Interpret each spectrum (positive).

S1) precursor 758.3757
    103.0547 : 47 <C8H7+>
    119.0859 : 25 <C9H11+>
    131.0494 : 100 <C9H7O+>
    145.1012 : 22 <C11H13+>
    171.1172 : 31 <C13H15+>
    173.0961 : 23 <C12H13O+>
    183.1173 : 22 <C14H15+>
    211.1118 : 18 <C15H15O+>
    213.1275 : 47 <C15H17O+>
    451.2125 : 25 <C27H31O6+>
    469.2219 : 49 <C27H33O7+>
    501.2492 : 58 <C28H37O8+>
    529.2441 : 55 <C29H37O9+>
    561.2698 : 100 <C30H41O10+ loss of C10H15NO3>
Likely formula C40H52O13 ([M+NH4]+, ion C40H56NO13+). CE 27.5.

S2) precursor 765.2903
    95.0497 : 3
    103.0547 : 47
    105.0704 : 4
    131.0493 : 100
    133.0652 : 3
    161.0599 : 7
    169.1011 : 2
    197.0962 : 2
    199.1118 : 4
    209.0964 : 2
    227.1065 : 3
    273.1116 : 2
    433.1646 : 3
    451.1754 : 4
No confident match or formula. CE 27.5.

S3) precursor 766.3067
    95.0497 : 5 <C6H7O+>
    103.0547 : 58 <C8H7+>
    105.0705 : 6 <C8H9+>
    131.0493 : 100 <C9H7O+>
    133.0651 : 4 <C9H9O+>
    157.1013 : 3
    161.0599 : 10 <C10H9O2+>
    199.1118 : 9 <C14H15O+>
    225.0910 : 6 <C15H13O2+>
    257.0810 : 4
    403.1409 : 4 <C21H23O8+>
    463.1739 : 4
    481.1846 : 3
    583.2170 : 7
Likely formula C40H44O14 ([M+NH4]+, ion C40H48NO14+). CE 27.5.

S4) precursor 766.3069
    95.0497 : 7 <C6H7O+>
    103.0547 : 48 <C8H7+>
    105.0703 : 9 <C8H9+>
    131.0493 : 100 <C9H7O+>
    133.0650 : 9 <C9H9O+>
    161.0599 : 16 <C10H9O2+>
    197.0964 : 6 <C14H13O+>
    199.1119 : 15 <C14H15O+>
    225.0910 : 14 <C15H13O2+>
    257.0805 : 6
    403.1418 : 7
    463.1752 : 7 <C27H27O7+>
    481.1847 : 6
    583.2184 : 13 <C31H35O11+ loss of C9H13NO3>
Likely formula C40H44O14 ([M+NH4]+, ion C40H48NO14+). CE 27.5.

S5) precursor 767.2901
    91.0549 : 4
    95.0496 : 6 <C6H7O+>
    103.0547 : 49 <C8H7+>
    105.0704 : 6 <C8H9+>
    131.0494 : 100 <C9H7O+>
    143.0859 : 5 <C11H11+>
    161.0598 : 8 <C10H9O2+>
    171.1170 : 4 <C13H15+>
    197.0959 : 5 <C14H13O+>
    199.1120 : 17 <C14H15O+>
    225.0910 : 14 <C15H13O2+>
    285.1125 : 6 <C17H17O4+>
    481.1870 : 6 <C27H29O8+>
    583.2174 : 8 <C31H35O11+ loss of C9H12O4>
Likely formula C40H46O15 ([M+H]+, ion C40H47O15+). Class: Prenol lipids. CE 27.5.

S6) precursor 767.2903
    95.0497 : 8 <C6H7O+>
    103.0547 : 44 <C8H7+>
    105.0702 : 6 <C8H9+>
    131.0493 : 100 <C9H7O+>
    133.0649 : 5 <C9H9O+>
    161.0598 : 11 <C10H9O2+>
    199.1118 : 8 <C14H15O+>
    225.0913 : 5 <C15H13O2+>
    233.0805 : 9 <C13H13O4+>
    257.0809 : 13 <C15H13O4+>
    259.0955 : 7
    301.1064 : 7
    731.2693 : 6 <C40H43O13+ loss of 2 H2O>
    749.2806 : 5 <C40H45O14+ loss of H2O>
Likely formula C40H46O15 ([M+H]+, ion C40H47O15+). Class: Prenol lipids. CE 27.5.

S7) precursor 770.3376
    105.0340 : 100 <C7H5O+>
    105.0702 : 15 <C8H9+>
    157.1017 : 12 <C12H13+>
    161.0600 : 12 <C10H9O2+>
    171.1171 : 24 <C13H15+>
    183.1172 : 24 <C14H15+>
    185.1326 : 16 <C14H17+>
    213.1276 : 13 <C15H17O+>
    273.1479 : 12
    373.1811 : 13 <C25H25O3+>
    401.1737 : 12
    433.2014 : 33 <C27H29O5+>
    451.2123 : 20 <C27H31O6+>
    511.2318 : 13
Likely formula C40H48O14 ([M+NH4]+, ion C40H52NO14+). Class: Prenol lipids. CE 27.5.

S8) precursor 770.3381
    91.0548 : 13 <C7H7+>
    95.0499 : 14 <C6H7O+>
    105.0340 : 100 <C7H5O+>
    105.0703 : 20 <C8H9+>
    157.1014 : 17 <C12H13+>
    169.1012 : 14 <C13H13+>
    171.1171 : 26 <C13H15+>
    183.1172 : 27 <C14H15+>
    185.1327 : 21 <C14H17+>
    213.1274 : 16 <C15H17O+>
    245.1538 : 20 <C16H21O2+>
    405.2063 : 15 <C26H29O4+>
    433.2000 : 16
    451.2120 : 17 <C27H31O6+>
Likely formula C40H48O14 ([M+NH4]+, ion C40H52NO14+). Class: Prenol lipids. CE 27.5.

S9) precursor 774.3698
    83.0499 : 11 <C5H7O+>
    103.0547 : 48 <C8H7+>
    105.0703 : 11 <C8H9+>
    131.0493 : 100 <C9H7O+>
    157.1014 : 11 <C12H13+>
    183.1168 : 16 <C14H15+>
    237.1639 : 19 <C18H21+>
    251.1431 : 15 <C18H19O+>
    389.1741 : 15
    407.1849 : 18
    425.1976 : 14 <C25H29O6+>
    693.2910 : 13 <C38H45O12+ loss of C2H11NO2>
    725.3168 : 32 <C39H49O13+ loss of CH7NO>
    756.2705 : 30
Likely formula C40H52O14 ([M+NH4]+, ion C40H56NO14+). CE 27.5.

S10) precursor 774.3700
    103.0547 : 47 <C8H7+>
    131.0493 : 100 <C9H7O+>
    157.1016 : 10 <C12H13+>
    183.1171 : 15 <C14H15+>
    223.1488 : 11 <C17H19+>
    237.1638 : 19 <C18H21+>
    251.1434 : 14 <C18H19O+>
    361.1806 : 10 <C24H25O3+>
    389.1750 : 13 <C25H25O4+>
    407.1857 : 19 <C25H27O5+>
    425.1964 : 16 <C25H29O6+>
    693.2924 : 13 <C38H45O12+ loss of C2H11NO2>
    725.3177 : 32 <C39H49O13+ loss of CH7NO>
    756.2681 : 19
Likely formula C40H52O14 ([M+NH4]+, ion C40H56NO14+). CE 27.5.

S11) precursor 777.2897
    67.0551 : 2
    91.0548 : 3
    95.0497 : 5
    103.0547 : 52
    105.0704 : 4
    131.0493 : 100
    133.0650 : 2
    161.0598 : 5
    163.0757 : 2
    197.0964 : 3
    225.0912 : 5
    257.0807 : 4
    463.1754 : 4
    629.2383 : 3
Unknown. CE 27.5.

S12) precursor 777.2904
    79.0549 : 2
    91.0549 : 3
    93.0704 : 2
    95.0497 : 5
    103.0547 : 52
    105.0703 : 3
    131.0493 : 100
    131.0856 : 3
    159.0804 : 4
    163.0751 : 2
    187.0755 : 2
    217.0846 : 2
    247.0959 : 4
No confident match or formula. CE 27.5.

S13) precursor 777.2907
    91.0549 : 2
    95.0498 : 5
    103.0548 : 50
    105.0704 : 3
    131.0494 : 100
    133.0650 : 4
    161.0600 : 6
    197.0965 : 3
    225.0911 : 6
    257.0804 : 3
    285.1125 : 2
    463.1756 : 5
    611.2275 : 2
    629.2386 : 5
Unknown. CE 27.5.

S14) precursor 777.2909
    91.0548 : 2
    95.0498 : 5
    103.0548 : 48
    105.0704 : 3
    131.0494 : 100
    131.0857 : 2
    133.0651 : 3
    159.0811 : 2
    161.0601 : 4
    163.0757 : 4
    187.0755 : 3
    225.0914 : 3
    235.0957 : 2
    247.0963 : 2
Unknown. CE 27.5.

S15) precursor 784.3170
    81.0343 : 4 <C5H5O+>
    91.0548 : 7 <C7H7+>
    93.0705 : 4
    95.0499 : 5 <C6H7O+>
    103.0547 : 46 <C8H7+>
    105.0702 : 5 <C8H9+>
    119.0860 : 3
    129.0705 : 3
    131.0493 : 100 <C9H7O+>
    131.0854 : 5 <C10H11+>
    145.0646 : 5 <C10H9O+>
    159.0806 : 6 <C11H11O+>
    217.0851 : 5
    247.0960 : 8
Likely formula C40H46O15 ([M+NH4]+, ion C40H50NO15+). CE 27.5.

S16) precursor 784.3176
    95.0497 : 9 <C6H7O+>
    103.0548 : 32 <C8H7+>
    105.0704 : 7 <C8H9+>
    131.0494 : 100 <C9H7O+>
    133.0649 : 7 <C9H9O+>
    161.0599 : 17 <C10H9O2+>
    199.1118 : 7 <C14H15O+>
    215.0708 : 10 <C13H11O3+>
    225.0911 : 8 <C15H13O2+>
    257.0808 : 15 <C15H13O4+>
    259.0965 : 10 <C15H15O4+>
    301.1064 : 11
    441.2646 : 8 <C27H37O5+>
    533.1810 : 7 <C30H29O9+>
Likely formula C40H46O15 ([M+NH4]+, ion C40H50NO15+). Class: Prenol lipids. CE 27.5.

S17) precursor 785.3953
    61.0293 : 21 <C2H5O2+>
    67.0551 : 19 <C5H7+>
    81.0706 : 19 <C6H9+>
    85.0291 : 23 <C4H5O2+>
    91.0549 : 26 <C7H7+>
    93.0705 : 16 <C7H9+>
    105.0704 : 21 <C8H9+>
    117.0702 : 18 <C9H9+>
    129.0700 : 19 <C10H9+>
    131.0858 : 24 <C10H11+>
    351.2317 : 25 <C24H31O2+>
    369.2425 : 19 <C24H33O3+>
    443.2795 : 100 <C27H39O5+>
    461.2903 : 66 <C27H41O6+>
The ion is C39H61O16+. CE 27.5.

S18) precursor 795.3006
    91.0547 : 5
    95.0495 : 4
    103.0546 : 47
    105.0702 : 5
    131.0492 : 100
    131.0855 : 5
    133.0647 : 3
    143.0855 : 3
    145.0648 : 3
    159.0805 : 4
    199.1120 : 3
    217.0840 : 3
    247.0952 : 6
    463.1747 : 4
No annotation. CE 27.5.

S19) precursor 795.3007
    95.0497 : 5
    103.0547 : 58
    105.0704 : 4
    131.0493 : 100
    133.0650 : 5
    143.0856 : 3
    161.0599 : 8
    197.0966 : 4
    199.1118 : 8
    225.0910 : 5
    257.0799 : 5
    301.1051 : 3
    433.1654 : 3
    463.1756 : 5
No confident match or formula. CE 27.5.

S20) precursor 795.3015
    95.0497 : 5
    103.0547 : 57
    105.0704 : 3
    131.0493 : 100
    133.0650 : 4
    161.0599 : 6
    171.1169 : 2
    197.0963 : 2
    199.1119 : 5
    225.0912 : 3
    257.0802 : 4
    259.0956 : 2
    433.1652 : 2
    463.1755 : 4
Unassigned. CE 27.5.

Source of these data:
Study organism: Melia azedarach
Acquired on: Q Exactive
Study: Reference metabolome of Melia azedarach, several tissues, redundant spectra removed
